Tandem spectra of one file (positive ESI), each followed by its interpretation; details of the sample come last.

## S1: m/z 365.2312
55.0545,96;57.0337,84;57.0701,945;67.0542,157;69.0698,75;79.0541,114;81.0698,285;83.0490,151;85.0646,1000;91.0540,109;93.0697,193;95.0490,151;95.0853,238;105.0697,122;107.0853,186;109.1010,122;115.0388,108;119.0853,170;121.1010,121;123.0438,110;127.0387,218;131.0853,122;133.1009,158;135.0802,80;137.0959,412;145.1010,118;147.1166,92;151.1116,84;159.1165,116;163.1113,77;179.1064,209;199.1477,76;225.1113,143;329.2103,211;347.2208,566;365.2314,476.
Composition C21H33O5+; not identified further. Estimated probability 1.00. tR 301 s.
Peak assignments: 55.0545 C4H7+ | 57.0337 C3H5O+ | 57.0701 C4H9+ | 67.0542 C5H7+ | 69.0698 C5H9+ | 79.0541 C6H7+ | 81.0698 C6H9+ | 83.0490 C5H7O+ | 85.0646 C5H9O+ | 91.0540 C7H7+ | 93.0697 C7H9+ | 95.0490 C6H7O+ | 95.0853 C7H11+ | 105.0697 C8H9+ | 107.0853 C8H11+ | 109.1010 C8H13+ | 115.0388 C5H7O3+ | 119.0853 C9H11+ | 123.0438 C7H7O2+ | 127.0387 C6H7O3+ | 131.0853 C10H11+ | 133.1009 C10H13+ | 135.0802 C9H11O+ | 137.0959 C9H13O+ | 145.1010 C11H13+ | 147.1166 C11H15+ | 151.1116 C10H15O+ | 159.1165 C12H15+ | 163.1113 C11H15O+ | 179.1064 C11H15O2+ | 199.1477 C15H19+ | 225.1113 C12H17O4+ | 329.2103 C21H29O3+ (2 H2O lost) | 347.2208 C21H31O4+ (H2O lost) | 365.2314 C21H33O5+ precursor

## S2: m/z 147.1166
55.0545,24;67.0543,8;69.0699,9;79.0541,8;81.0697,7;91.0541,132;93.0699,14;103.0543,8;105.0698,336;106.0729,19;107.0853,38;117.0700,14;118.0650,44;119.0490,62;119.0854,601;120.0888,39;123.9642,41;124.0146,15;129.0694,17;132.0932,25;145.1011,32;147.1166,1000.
Composition C11H15+; not identified further. Estimated probability 1.00. tR 301 s.
Peak assignments: 55.0545 C4H7+ (C7H8 lost) | 91.0541 C7H7+ (C4H8 lost) | 105.0698 C8H9+ (C3H6 lost) | 107.0853 C8H11+ (C3H4 lost) | 119.0854 C9H11+ (C2H4 lost) | 147.1166 C11H15+ precursor

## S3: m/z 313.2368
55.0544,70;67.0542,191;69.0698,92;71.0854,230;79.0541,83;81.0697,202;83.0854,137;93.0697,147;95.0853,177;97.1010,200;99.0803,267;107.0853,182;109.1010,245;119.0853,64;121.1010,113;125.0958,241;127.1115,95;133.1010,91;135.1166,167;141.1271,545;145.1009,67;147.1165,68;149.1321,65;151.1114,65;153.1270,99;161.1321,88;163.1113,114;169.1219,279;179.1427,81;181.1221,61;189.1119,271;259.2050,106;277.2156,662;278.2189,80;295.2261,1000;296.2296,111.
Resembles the [M+H-H2O]+ spectrum of FA 18:2;O3 (m/z 311.2217); the precursor differs by +H2. (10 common, 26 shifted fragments) Ion formula C18H33O4+. Treat the relationship as a lead only. tR 300 s.
Peak assignments: 55.0544 C4H7+ | 67.0542 C5H7+ | 69.0698 C5H9+ | 71.0854 C5H11+ | 79.0541 C6H7+ | 81.0697 C6H9+ | 83.0854 C6H11+ | 93.0697 C7H9+ | 95.0853 C7H11+ | 97.1010 C7H13+ | 99.0803 C6H11O+ | 107.0853 C8H11+ | 109.1010 C8H13+ | 119.0853 C9H11+ | 125.0958 C8H13O+ | 127.1115 C8H15O+ | 133.1010 C10H13+ | 135.1166 C10H15+ | 145.1009 C11H13+ | 147.1165 C11H15+ | 149.1321 C11H17+ | 151.1114 C10H15O+ | 153.1270 C10H17O+ | 161.1321 C12H17+ | 163.1113 C11H15O+ | 179.1427 C12H19O+ | 259.2050 C18H27O+ (3 H2O lost) | 277.2156 C18H29O2+ (2 H2O lost) | 295.2261 C18H31O3+ (H2O lost)

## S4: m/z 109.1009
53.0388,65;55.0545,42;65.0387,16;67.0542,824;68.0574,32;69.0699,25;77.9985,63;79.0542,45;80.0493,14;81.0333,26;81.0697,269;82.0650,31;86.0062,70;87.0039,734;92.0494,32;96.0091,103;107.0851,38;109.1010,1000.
Composition C8H13+; not identified further. Estimated probability 1.00. tR 304 s.
Peak assignments: 53.0388 C4H5+ (C4H8 lost) | 55.0545 C4H7+ (C4H6 lost) | 67.0542 C5H7+ (C3H6 lost) | 79.0542 C6H7+ (C2H6 lost) | 81.0697 C6H9+ (C2H4 lost) | 109.1010 C8H13+ precursor

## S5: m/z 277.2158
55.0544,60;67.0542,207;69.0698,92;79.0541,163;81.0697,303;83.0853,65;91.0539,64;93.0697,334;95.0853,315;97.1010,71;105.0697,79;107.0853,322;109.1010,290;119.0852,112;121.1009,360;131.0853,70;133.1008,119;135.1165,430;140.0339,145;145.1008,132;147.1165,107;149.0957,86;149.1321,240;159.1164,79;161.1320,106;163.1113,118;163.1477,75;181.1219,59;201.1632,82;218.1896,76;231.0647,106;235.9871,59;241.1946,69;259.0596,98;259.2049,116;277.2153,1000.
Composition C18H29O2+; not identified further. Estimated probability 1.00. tR 302 s.
Peak assignments: 55.0544 C4H7+ | 67.0542 C5H7+ | 69.0698 C5H9+ | 79.0541 C6H7+ | 81.0697 C6H9+ | 83.0853 C6H11+ | 91.0539 C7H7+ | 93.0697 C7H9+ | 95.0853 C7H11+ | 97.1010 C7H13+ | 105.0697 C8H9+ | 107.0853 C8H11+ | 109.1010 C8H13+ | 119.0852 C9H11+ | 131.0853 C10H11+ | 133.1008 C10H13+ | 135.1165 C10H15+ | 145.1008 C11H13+ | 147.1165 C11H15+ | 149.0957 C10H13O+ | 149.1321 C11H17+ | 159.1164 C12H15+ | 161.1320 C12H17+ | 163.1113 C11H15O+ | 163.1477 C12H19+ | 181.1219 C11H17O2+ (C7H12 lost) | 201.1632 C15H21+ (C3H8O2 lost) | 241.1946 C18H25+ (2 H2O lost) | 259.2049 C18H27O+ (H2O lost) | 277.2153 C18H29O2+ precursor

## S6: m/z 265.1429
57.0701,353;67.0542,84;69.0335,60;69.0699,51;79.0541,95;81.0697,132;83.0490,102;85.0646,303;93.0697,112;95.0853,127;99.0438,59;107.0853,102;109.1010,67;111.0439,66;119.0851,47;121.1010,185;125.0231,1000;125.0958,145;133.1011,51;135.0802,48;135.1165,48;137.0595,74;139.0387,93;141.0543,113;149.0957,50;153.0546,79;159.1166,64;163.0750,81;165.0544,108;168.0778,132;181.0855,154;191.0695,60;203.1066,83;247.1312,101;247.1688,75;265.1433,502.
Composition C15H21O4+; not identified further. Estimated probability 0.99. tR 302 s.
Peak assignments: 57.0701 C4H9+ | 67.0542 C5H7+ | 69.0335 C4H5O+ | 69.0699 C5H9+ | 79.0541 C6H7+ | 81.0697 C6H9+ | 83.0490 C5H7O+ | 85.0646 C5H9O+ | 93.0697 C7H9+ | 95.0853 C7H11+ | 99.0438 C5H7O2+ | 107.0853 C8H11+ | 109.1010 C8H13+ | 111.0439 C6H7O2+ | 119.0851 C9H11+ | 125.0231 C6H5O3+ | 125.0958 C8H13O+ | 133.1011 C10H13+ | 135.0802 C9H11O+ | 135.1165 C10H15+ | 137.0595 C8H9O2+ | 139.0387 C7H7O3+ | 141.0543 C7H9O3+ | 149.0957 C10H13O+ | 153.0546 C8H9O3+ | 159.1166 C12H15+ | 163.0750 C10H11O2+ | 165.0544 C9H9O3+ | 168.0778 C9H12O3+• | 181.0855 C10H13O3+ (C5H8O lost) | 191.0695 C11H11O3+ (C4H10O lost) | 203.1066 C13H15O2+ (C2H6O2 lost) | 265.1433 C15H21O4+ precursor

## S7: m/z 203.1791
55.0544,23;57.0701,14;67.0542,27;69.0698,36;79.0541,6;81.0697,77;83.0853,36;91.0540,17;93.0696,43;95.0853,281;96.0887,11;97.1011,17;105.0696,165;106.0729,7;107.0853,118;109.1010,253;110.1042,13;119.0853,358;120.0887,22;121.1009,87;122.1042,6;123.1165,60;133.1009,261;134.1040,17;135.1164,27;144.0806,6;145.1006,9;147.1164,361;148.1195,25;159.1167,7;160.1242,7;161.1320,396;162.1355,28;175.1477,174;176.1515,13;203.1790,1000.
Composition C15H23+; not identified further. Estimated probability 1.00. tR 303 s.
Peak assignments: 55.0544 C4H7+ | 67.0542 C5H7+ | 69.0698 C5H9+ | 81.0697 C6H9+ | 83.0853 C6H11+ | 91.0540 C7H7+ | 93.0696 C7H9+ | 95.0853 C7H11+ | 97.1011 C7H13+ | 105.0696 C8H9+ (C7H14 lost) | 107.0853 C8H11+ (C7H12 lost) | 109.1010 C8H13+ (C7H10 lost) | 119.0853 C9H11+ (C6H12 lost) | 123.1165 C9H15+ (C6H8 lost) | 133.1009 C10H13+ (C5H10 lost) | 135.1164 C10H15+ (C5H8 lost) | 147.1164 C11H15+ (C4H8 lost) | 161.1320 C12H17+ (C3H6 lost) | 175.1477 C13H19+ (C2H4 lost) | 203.1790 C15H23+ precursor

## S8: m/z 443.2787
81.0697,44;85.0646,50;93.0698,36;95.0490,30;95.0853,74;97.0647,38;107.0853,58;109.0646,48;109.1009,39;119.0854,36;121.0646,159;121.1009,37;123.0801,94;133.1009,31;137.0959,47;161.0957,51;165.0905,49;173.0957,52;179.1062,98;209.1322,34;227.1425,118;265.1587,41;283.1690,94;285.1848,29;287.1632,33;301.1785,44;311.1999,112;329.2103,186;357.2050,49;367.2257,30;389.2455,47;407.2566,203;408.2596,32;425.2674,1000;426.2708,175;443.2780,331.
Composition C27H39O5+; not identified further. Estimated probability 1.00. tR 303 s.
Peak assignments: 81.0697 C6H9+ | 85.0646 C5H9O+ | 95.0853 C7H11+ | 107.0853 C8H11+ | 109.0646 C7H9O+ | 121.0646 C8H9O+ | 123.0801 C8H11O+ | 137.0959 C9H13O+ | 161.0957 C11H13O+ | 165.0905 C10H13O2+ | 173.0957 C12H13O+ | 179.1062 C11H15O2+ | 227.1425 C16H19O+ | 265.1587 C19H21O+ | 283.1690 C19H23O2+ | 301.1785 C19H25O3+ | 311.1999 C21H27O2+ | 329.2103 C21H29O3+ | 357.2050 C22H29O4+ (C5H10O lost) | 389.2455 C27H33O2+ (3 H2O lost) | 407.2566 C27H35O3+ (2 H2O lost) | 425.2674 C27H37O4+ (H2O lost) | 443.2780 C27H39O5+ precursor

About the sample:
Species: Alternaria
Instrument: Q Exactive
Sample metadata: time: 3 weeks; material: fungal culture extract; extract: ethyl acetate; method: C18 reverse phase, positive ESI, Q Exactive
Title: Chemical and Genetic Fungal Diversity
MassIVE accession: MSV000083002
